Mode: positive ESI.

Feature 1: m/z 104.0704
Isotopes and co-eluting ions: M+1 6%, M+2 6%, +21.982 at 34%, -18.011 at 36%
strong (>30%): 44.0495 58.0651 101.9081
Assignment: Ion formula C4H10NO2+; adduct and structure open. Estimated probability 1.00. Elutes at 17.9 min. CE 50.
Peak assignments: 44.0495 = C2H6N+ (C2H4O2 lost) | 58.0651 = C3H8N+ (CH2O2 lost)
Chance of each structure for C4H9NO2 [M+H]+: N-Ethylglycine, CCNCC(=O)O (0.25) | Dimethylglycine, CN(C)CC(=O)O (0.07) | Methyl L-alaninate, COC(=O)C(C)N (0.05) | none of these (0.63)

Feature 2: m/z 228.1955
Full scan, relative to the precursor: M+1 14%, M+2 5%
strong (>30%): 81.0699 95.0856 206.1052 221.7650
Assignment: Ion formula C13H26NO2+; adduct and structure open. Estimated probability 1.00. Elutes at 17.9 min. CE 50.
Peak assignments: 81.0699 = C6H9+ (C7H17NO2 lost) | 95.0856 = C7H11+ (C6H15NO2 lost)

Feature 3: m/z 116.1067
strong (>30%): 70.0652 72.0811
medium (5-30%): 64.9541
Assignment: Ion formula C6H14NO+; adduct and structure open. Estimated probability 1.00. Elutes at 17.8 min. CE 50.
Peak assignments: 70.0652 = C4H8N+ (C2H6O lost) | 72.0811 = C4H10N+ (C2H4O lost)

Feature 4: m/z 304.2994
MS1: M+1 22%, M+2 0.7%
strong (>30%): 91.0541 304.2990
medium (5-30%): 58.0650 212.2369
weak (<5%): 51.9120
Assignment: Ion formula C21H38N+; adduct and structure open. Likely class: Benzene and substituted derivatives. Estimated probability 1.00. Elutes at 17.9 min. CE 50.
Peak assignments: 58.0650 = C3H8N+ | 91.0541 = C7H7+ | 212.2369 = C14H30N+ (C7H8 lost) | 304.2990 = C21H38N+ precursor

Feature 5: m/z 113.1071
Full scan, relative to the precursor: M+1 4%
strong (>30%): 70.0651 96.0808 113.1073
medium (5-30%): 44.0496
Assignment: Ion formula C6H13N2+; adduct and structure open. Estimated probability 1.00. Elutes at 17.9 min. CE 50.
Peak assignments: 44.0496 = C2H6N+ (C4H7N lost) | 70.0651 = C4H8N+ (C2H5N lost) | 96.0808 = C6H10N+ (NH3 lost) | 113.1073 = C6H13N2+ precursor
Chance of each structure for C6H12N2 [M+H]+: 2,4,5-trimethyl-2,3-dihydro-1H-imidazole, CC1=C(C)NC(C)N1 (0.06) | 5,6-dimethyl-1,2,3,6-tetrahydropyrazine, CC1=NCCNC1C (0.06) | 1,2,3,6,7,8-hexahydro-1,4-diazocine, C1=NCCNCCC1 (0.06) | 1-[(2R)-pyrrolidin-2-yl]ethanimine, CC(=N)C1CCCN1 (0.03) | none of these (0.79)

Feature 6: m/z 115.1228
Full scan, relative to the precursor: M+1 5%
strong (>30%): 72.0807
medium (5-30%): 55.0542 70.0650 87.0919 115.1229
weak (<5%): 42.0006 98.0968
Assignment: Likely formula C6H14N2 ([M+H]+, ion C6H15N2+). Estimated probability 0.74. Elutes at 17.9 min. CE 50.
Peak assignments: 55.0542 = C4H7+ (C2H8N2 lost) | 70.0650 = C4H8N+ (C2H7N lost) | 72.0807 = C4H10N+ (C2H5N lost) | 87.0919 = C4H11N2+ (C2H4 lost) | 98.0968 = C6H12N+ (NH3 lost) | 115.1229 = C6H15N2+ precursor
Chance of each structure for C6H14N2 [M+H]+: 2,4,5-trimethylimidazolidine, CC1NC(C)C(C)N1 (0.05) | 2-methyl-1,3-diazepane, CC1NCCCCN1 (0.04) | N'-ethenylbutane-1,4-diamine, C=CNCCCCN (0.04) | 2-(aziridin-1-yl)-2-methylpropan-1-amine, CC(C)(CN)N1CC1 (0.03) | none of these (0.84)

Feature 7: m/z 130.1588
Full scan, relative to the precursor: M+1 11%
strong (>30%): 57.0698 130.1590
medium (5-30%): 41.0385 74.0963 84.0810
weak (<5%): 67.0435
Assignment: Ion formula C8H20N+; adduct and structure open. Likely class: Organonitrogen compounds. Estimated probability 1.00. Elutes at 17.9 min. CE 50.
Peak assignments: 41.0385 = C3H5+ (C5H15N lost) | 57.0698 = C4H9+ (C4H11N lost) | 74.0963 = C4H12N+ (C4H8 lost) | 130.1590 = C8H20N+ precursor

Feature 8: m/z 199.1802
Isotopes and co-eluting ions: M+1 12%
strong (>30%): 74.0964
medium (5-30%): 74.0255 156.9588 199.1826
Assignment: Ion formula C11H23N2O+; adduct and structure open. Estimated probability 0.91. Elutes at 17.9 min. CE 50.
Peak assignments: 74.0964 = C4H12N+ (C7H11NO lost) | 199.1826 = C11H23N2O+ precursor

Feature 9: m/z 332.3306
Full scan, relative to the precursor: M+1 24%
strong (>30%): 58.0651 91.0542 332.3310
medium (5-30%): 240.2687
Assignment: Ion formula C23H42N+; adduct and structure open. Likely class: Benzene and substituted derivatives. Estimated probability 1.00. Elutes at 17.8 min. CE 50.
Peak assignments: 58.0651 = C3H8N+ | 91.0542 = C7H7+ | 240.2687 = C16H34N+ (C7H8 lost) | 332.3310 = C23H42N+ precursor

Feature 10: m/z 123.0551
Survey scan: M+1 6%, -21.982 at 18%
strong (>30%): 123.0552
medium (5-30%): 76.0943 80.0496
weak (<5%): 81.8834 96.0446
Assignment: Likely formula C6H6N2O ([M+H]+, ion C6H7N2O+). Estimated probability 0.97. Elutes at 17.9 min. CE 50.
Peak assignments: 80.0496 = C5H6N+ (HNCO lost) | 96.0446 = C5H6NO+ (HCN lost) | 123.0552 = C6H7N2O+ precursor
Chance of each structure for C6H6N2O [M+H]+: Nicotinamide, NC(=O)c1cccnc1 (0.30) | Isonicotinamide, NC(=O)c1ccncc1 (0.24) | none of these (0.46)

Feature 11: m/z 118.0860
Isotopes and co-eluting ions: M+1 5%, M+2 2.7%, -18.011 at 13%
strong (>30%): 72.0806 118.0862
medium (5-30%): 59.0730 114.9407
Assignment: Ion formula C5H12NO2+; adduct and structure open. Likely class: Carboxylic acids and derivatives. Estimated probability 1.00. Elutes at 17.8 min. CE 50.
Peak assignments: 72.0806 = C4H10N+ (CH2O2 lost) | 118.0862 = C5H12NO2+ precursor

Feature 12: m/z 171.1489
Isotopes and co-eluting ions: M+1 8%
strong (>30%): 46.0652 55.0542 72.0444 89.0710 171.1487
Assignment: 3-Cyclohexyl-1,1-dimethylurea, CN(C)C(=O)NC1CCCCC1; C9H18N2O, [M+H]+. No standard was run. Likely class: Organic carbonic acids and derivatives. Estimated probability 0.92. Elutes at 17.9 min. CE 50.
Peak assignments: 46.0652 = C2H8N+ (C7H11NO lost) | 55.0542 = C4H7+ (C5H12N2O lost) | 72.0444 = C3H6NO+ (C6H13N lost) | 89.0710 = C3H9N2O+ (C6H10 lost) | 171.1487 = C9H19N2O+ precursor
Chance of each structure for C9H18N2O [M+H]+: 3-Cyclohexyl-1,1-dimethylurea, CN(C)C(=O)NC1CCCCC1 (0.92) | none of these (0.08)

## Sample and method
Mass spectrometer: Thermo Orbitrap Exploris 240
Run type: blank
Title: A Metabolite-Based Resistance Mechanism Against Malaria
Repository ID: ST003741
